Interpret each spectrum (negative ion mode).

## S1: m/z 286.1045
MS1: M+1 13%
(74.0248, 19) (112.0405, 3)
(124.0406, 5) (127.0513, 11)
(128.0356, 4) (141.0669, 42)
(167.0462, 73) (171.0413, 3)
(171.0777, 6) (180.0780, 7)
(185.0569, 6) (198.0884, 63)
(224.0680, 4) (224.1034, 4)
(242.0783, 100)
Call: Ion C11H16N3O6-, likely [M-H]- of C11H17N3O6; structure open. Elutes at 1.1 min. CE 30.
Peaks: 74.0248 = C2H4NO2-; 124.0406 = C6H6NO2-; 127.0513 = C5H7N2O2-; 141.0669 = C6H9N2O2-; 167.0462 = C7H7N2O3-; 171.0777 = C7H11N2O3-; 180.0780 = C8H10N3O2-; 185.0569 = C7H9N2O4-; 198.0884 = C8H12N3O3-; 224.0680 = C9H10N3O4-; 242.0783 = C9H12N3O5-

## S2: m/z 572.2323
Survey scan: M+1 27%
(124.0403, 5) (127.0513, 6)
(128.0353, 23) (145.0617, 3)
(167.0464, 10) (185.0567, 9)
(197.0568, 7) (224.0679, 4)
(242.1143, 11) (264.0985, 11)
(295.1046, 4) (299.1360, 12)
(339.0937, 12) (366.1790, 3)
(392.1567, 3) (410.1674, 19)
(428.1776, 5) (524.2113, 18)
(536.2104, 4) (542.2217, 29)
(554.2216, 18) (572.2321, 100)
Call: Ion C22H34N7O11-, likely [M-H]- of C22H35N7O11; structure open. Elutes at 1.1 min. CE 30.
Peaks: 124.0403 = C6H6NO2-; 127.0513 = C5H7N2O2-; 128.0353 = C5H6NO3-; 145.0617 = C5H9N2O3-; 167.0464 = C7H7N2O3-; 185.0567 = C7H9N2O4-; 197.0568 = C8H9N2O4-; 224.0679 = C9H10N3O4-; 242.1143 = C10H16N3O4-; 264.0985 = C12H14N3O4-; 295.1046 = C12H15N4O5-; 299.1360 = C12H19N4O5-; 366.1790 = C16H24N5O5-; 428.1776 = C17H26N5O8-; 524.2113 = C21H30N7O9-; 536.2104 = C22H30N7O9-; 542.2217 = C21H32N7O10-; 554.2216 = C22H32N7O10-; 572.2321 = C22H34N7O11- (precursor)

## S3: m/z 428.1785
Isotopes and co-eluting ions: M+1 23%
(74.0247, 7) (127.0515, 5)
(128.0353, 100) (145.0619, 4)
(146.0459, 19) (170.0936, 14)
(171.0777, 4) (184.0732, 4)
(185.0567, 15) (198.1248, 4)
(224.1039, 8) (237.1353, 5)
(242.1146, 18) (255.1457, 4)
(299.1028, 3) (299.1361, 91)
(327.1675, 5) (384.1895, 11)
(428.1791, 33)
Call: Ion formula C17H26N5O8-; adduct and structure open. Likely class: Polypeptides. Elutes at 1.1 min. CE 30.
Peaks: 74.0247 = C2H4NO2-; 127.0515 = C5H7N2O2-; 128.0353 = C5H6NO3-; 146.0459 = C5H8NO4-; 170.0936 = C7H12N3O2-; 171.0777 = C7H11N2O3-; 185.0567 = C7H9N2O4-; 224.1039 = C10H14N3O3-; 242.1146 = C10H16N3O4-; 299.1361 = C12H19N4O5-; 327.1675 = C14H23N4O5-; 384.1895 = C16H26N5O6-; 428.1791 = C17H26N5O8- (precursor)

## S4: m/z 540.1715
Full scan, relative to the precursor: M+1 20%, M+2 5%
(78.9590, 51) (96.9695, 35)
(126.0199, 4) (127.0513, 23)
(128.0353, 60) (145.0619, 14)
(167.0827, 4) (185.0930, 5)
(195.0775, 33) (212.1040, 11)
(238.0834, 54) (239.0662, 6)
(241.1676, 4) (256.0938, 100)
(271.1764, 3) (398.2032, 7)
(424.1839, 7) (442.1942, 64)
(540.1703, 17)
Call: Ion C18H31N5O12P-, likely [M-H]- of C18H32N5O12P; structure open. Likely class: Polypeptides. Elutes at 1.1 min. CE 30.
Peaks: 78.9590 = O3P-; 96.9695 = H2O4P-; 126.0199 = C5H4NO3-; 127.0513 = C5H7N2O2-; 128.0353 = C5H6NO3-; 145.0619 = C5H9N2O3-; 185.0930 = C8H13N2O3-; 195.0775 = C9H11N2O3-; 212.1040 = C9H14N3O3-; 238.0834 = C10H12N3O4-; 241.1676 = C11H21N4O2-; 256.0938 = C10H14N3O5-; 442.1942 = C18H28N5O8-; 540.1703 = C18H31N5O12P- (precursor)

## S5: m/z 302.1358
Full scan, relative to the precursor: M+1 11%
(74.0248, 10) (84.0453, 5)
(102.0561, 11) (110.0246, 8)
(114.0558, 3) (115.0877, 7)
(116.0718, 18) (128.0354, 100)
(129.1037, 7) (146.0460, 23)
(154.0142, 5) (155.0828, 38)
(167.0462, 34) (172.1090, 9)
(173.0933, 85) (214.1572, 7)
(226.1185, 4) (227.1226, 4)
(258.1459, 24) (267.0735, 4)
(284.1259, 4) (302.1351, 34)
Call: Ion C12H20N3O6-, likely [M-H]- of C12H21N3O6; structure open. Elutes at 1.1 min. CE 30.
Peaks: 74.0248 = C2H4NO2-; 84.0453 = C4H6NO-; 102.0561 = C4H8NO2-; 110.0246 = C5H4NO2-; 115.0877 = C5H11N2O-; 116.0718 = C5H10NO2-; 128.0354 = C5H6NO3-; 129.1037 = C6H13N2O-; 146.0460 = C5H8NO4-; 154.0142 = C6H4NO4-; 155.0828 = C7H11N2O2-; 167.0462 = C7H7N2O3-; 172.1090 = C7H14N3O2-; 173.0933 = C7H13N2O3-; 258.1459 = C11H20N3O4-; 284.1259 = C12H18N3O5-; 302.1351 = C12H20N3O6- (precursor)

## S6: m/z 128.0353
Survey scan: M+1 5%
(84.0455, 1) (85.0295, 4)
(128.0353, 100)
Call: Ion formula C5H6NO3-; adduct and structure open. Elutes at 1.1 min. CE 30.
Peaks: 84.0455 = C4H6NO-; 85.0295 = C4H5O2-; 128.0353 = C5H6NO3- (precursor)

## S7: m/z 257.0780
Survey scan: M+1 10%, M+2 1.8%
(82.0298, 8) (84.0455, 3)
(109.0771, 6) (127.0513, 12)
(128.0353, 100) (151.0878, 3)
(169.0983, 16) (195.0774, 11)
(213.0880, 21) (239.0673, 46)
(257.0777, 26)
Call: Ion formula C10H13N2O6-; adduct and structure open. Likely class: Carboxylic acids and derivatives. Elutes at 1.1 min. CE 30.
Peaks: 82.0298 = C4H4NO-; 109.0771 = C6H9N2-; 127.0513 = C5H7N2O2-; 128.0353 = C5H6NO3-; 169.0983 = C8H13N2O2-; 195.0774 = C9H11N2O3-; 213.0880 = C9H13N2O4-; 239.0673 = C10H11N2O5-; 257.0777 = C10H13N2O6- (precursor)

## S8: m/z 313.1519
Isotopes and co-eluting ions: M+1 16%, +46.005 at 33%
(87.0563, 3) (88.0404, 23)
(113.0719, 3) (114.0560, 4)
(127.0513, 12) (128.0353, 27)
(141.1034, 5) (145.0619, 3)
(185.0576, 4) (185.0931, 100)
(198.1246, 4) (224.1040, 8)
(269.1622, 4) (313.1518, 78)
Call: Ion C13H21N4O5-, likely [M-H]- of C13H22N4O5; structure open. Likely class: Polypeptides. Elutes at 1.1 min. CE 30.
Peaks: 88.0404 = C3H6NO2-; 127.0513 = C5H7N2O2-; 128.0353 = C5H6NO3-; 141.1034 = C7H13N2O-; 185.0931 = C8H13N2O3-; 198.1246 = C9H16N3O2-; 224.1040 = C10H14N3O3-; 313.1518 = C13H21N4O5- (precursor)
Chance of each structure for C13H22N4O5 [M-H]-: CC(N)C(=O)NCC(=O)N1CCCC1C(=O)NC(C)C(=O)O (in silico) 0.12; CC(NC(=O)C1CCCN1C(=O)C(C)NC(=O)CN)C(=O)O 0.06; something else 0.82

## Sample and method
Organism or sample type: Lacticaseibacillus casei
Instrument: Thermo Orbitrap Exploris 120
Preparation in this study: Cells grown overnight in MRS, treated with 1.5 mM H2O2 for 2 h at 37 C, washed, pelleted. UPLC (HSS T3 reversed phase) with Orbitrap Exploris 120, positive and negative modes, DDA.
Study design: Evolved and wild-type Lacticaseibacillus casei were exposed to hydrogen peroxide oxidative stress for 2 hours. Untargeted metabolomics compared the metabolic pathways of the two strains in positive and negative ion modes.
Run details: time: 2 hours; medium: MRS; treatment: hydrogen peroxide oxidative stress; genotype: evolved strain; material: bacterial cells; method: negative ion mode, reversed phase; dose: 1.5 mM
Study: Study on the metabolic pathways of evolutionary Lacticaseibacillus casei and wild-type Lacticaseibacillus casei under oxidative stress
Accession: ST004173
